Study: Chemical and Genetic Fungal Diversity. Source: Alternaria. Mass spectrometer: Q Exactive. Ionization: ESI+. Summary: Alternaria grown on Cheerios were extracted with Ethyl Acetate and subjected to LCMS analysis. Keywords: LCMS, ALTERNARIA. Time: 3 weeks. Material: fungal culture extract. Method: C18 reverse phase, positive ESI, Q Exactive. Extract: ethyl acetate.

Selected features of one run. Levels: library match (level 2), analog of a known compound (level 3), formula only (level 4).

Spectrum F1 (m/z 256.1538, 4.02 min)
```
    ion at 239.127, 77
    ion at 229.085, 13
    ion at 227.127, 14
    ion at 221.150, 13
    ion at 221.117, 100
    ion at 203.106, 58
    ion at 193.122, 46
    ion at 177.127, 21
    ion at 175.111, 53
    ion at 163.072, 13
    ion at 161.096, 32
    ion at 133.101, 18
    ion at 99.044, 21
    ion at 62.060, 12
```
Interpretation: Composition C13H22NO4+; not identified further. (p = 1.00).
Peak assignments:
  239.127: C13H19O4+ loss of NH3
  227.127: C12H19O4+ loss of CH3N
  221.117: C13H17O3+ loss of H2O + NH3
  203.106: C13H15O2+ loss of 2 H2O + NH3
  193.122: C12H17O2+ loss of CH5NO2
  177.127: C12H17O+ loss of CH5NO3
  175.111: C12H15O+ loss of CH7NO3
  161.096: C11H13O+ loss of C2H9NO3
  133.101: C10H13+
  99.044: C5H7O2+

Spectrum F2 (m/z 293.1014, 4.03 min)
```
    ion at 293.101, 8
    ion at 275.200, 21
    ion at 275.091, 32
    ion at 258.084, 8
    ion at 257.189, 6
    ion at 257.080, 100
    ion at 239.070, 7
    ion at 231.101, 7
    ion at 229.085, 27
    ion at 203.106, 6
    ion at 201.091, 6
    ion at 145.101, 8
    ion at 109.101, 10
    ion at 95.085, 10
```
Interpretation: Level 3: C15H16O6 | [M+H]+ | Altenuene or isomer | C1=C2c3cc(OC)cc(O)c3C(=O)OC2(C)CC(O)C1O. (Benzopyrans).
Peak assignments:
  293.101: C15H17O6+ precursor
  275.091: C15H15O5+ loss of H2O
  257.080: C15H13O4+ loss of 2 H2O
  239.070: C15H11O3+ loss of 3 H2O
  231.101: C14H15O3+ loss of CH2O3
  229.085: C14H13O3+ loss of CH2O2 + H2O
  203.106: C13H15O2+ loss of C2H2O4
  201.091: C13H13O2+ loss of C2H4O4

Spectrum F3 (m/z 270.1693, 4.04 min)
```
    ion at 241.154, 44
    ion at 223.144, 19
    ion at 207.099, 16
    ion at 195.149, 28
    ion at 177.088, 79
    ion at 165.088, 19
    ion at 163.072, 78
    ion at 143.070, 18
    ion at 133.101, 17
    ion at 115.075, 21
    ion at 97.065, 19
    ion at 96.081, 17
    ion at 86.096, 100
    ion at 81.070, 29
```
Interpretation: Composition C14H24NO4+; not identified further. (p = 0.92).
Peak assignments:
  143.070: C7H11O3+
  133.101: C10H13+
  115.075: C6H11O2+
  97.065: C6H9O+
  81.070: C6H9+

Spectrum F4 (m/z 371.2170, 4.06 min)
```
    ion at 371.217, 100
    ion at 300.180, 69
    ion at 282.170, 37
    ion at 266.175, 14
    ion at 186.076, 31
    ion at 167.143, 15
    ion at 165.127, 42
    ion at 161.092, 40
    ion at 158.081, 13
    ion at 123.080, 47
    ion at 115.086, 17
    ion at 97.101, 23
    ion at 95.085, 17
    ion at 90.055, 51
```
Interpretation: Ion formula probably C18H31N2O6+. Another ion of the same compound would help confirm this. (p = 0.80).
Peak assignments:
  371.217: C18H31N2O6+ precursor
  300.180: C15H26NO5+ loss of C3H5NO
  282.170: C15H24NO4+ loss of C3H7NO2
  266.175: C15H24NO3+
  186.076: C8H12NO4+
  167.143: C11H19O+
  165.127: C11H17O+
  161.092: C6H13N2O3+
  158.081: C7H12NO3+
  123.080: C8H11O+
  115.086: C5H11N2O+
  97.101: C7H13+
  95.085: C7H11+
  90.055: C3H8NO2+

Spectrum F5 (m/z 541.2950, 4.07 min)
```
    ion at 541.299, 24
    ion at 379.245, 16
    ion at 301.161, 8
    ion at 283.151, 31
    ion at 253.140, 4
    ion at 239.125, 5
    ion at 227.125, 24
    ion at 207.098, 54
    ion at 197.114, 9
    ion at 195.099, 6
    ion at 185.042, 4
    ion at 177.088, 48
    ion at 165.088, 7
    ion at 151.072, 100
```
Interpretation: Unassigned.

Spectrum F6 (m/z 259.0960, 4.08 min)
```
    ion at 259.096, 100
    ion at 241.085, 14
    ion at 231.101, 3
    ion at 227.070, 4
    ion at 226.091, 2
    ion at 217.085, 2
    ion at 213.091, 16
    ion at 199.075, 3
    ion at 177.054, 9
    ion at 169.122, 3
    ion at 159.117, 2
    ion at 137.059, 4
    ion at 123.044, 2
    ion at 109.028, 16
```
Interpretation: Ion C15H15O4+, likely [M+H]+ of C15H14O4; structure open. (p = 0.93).
Peak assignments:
  259.096: C15H15O4+ precursor
  241.085: C15H13O3+ loss of H2O
  231.101: C14H15O3+ loss of CO
  227.070: C14H11O3+ loss of CH4O
  217.085: C13H13O3+ loss of C2H2O
  213.091: C14H13O2+ loss of CH2O2
  199.075: C13H11O2+ loss of C2H4O2
  177.054: C10H9O3+ loss of C5H6O
  159.117: C12H15+ loss of C3O4
  137.059: C8H9O2+
  123.044: C7H7O2+
  109.028: C6H5O2+

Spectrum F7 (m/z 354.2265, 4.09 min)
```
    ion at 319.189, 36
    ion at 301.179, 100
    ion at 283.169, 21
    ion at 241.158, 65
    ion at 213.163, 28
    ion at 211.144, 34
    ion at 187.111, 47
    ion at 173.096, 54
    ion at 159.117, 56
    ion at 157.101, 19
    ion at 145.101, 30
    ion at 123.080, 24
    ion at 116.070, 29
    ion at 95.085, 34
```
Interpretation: Composition C19H32NO5+; not identified further. (p = 0.99).
Peak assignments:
  319.189: C19H27O4+ loss of H2O + NH3
  301.179: C19H25O3+ loss of 2 H2O + NH3
  283.169: C19H23O2+ loss of H9NO3
  241.158: C17H21O+
  213.163: C16H21+
  187.111: C13H15O+
  173.096: C12H13O+
  159.117: C12H15+
  157.101: C12H13+
  145.101: C11H13+
  123.080: C8H11O+
  95.085: C7H11+

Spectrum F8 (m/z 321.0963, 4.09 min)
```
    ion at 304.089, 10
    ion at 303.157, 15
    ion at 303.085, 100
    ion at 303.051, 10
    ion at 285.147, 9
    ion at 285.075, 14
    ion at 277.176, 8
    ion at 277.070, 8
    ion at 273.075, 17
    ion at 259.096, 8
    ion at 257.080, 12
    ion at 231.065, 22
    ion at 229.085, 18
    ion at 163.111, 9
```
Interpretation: Ion C16H17O7+, likely [M+H]+ of C16H16O7; structure open. (p = 0.83).
Peak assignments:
  303.085: C16H15O6+ loss of H2O
  285.075: C16H13O5+ loss of 2 H2O
  277.070: C14H13O6+ loss of C2H4O
  273.075: C15H13O5+ loss of CH4O2
  259.096: C15H15O4+ loss of CH2O3
  257.080: C15H13O4+ loss of CH2O2 + H2O
  231.065: C13H11O4+ loss of C3H6O3
  229.085: C14H13O3+ loss of C2H4O4
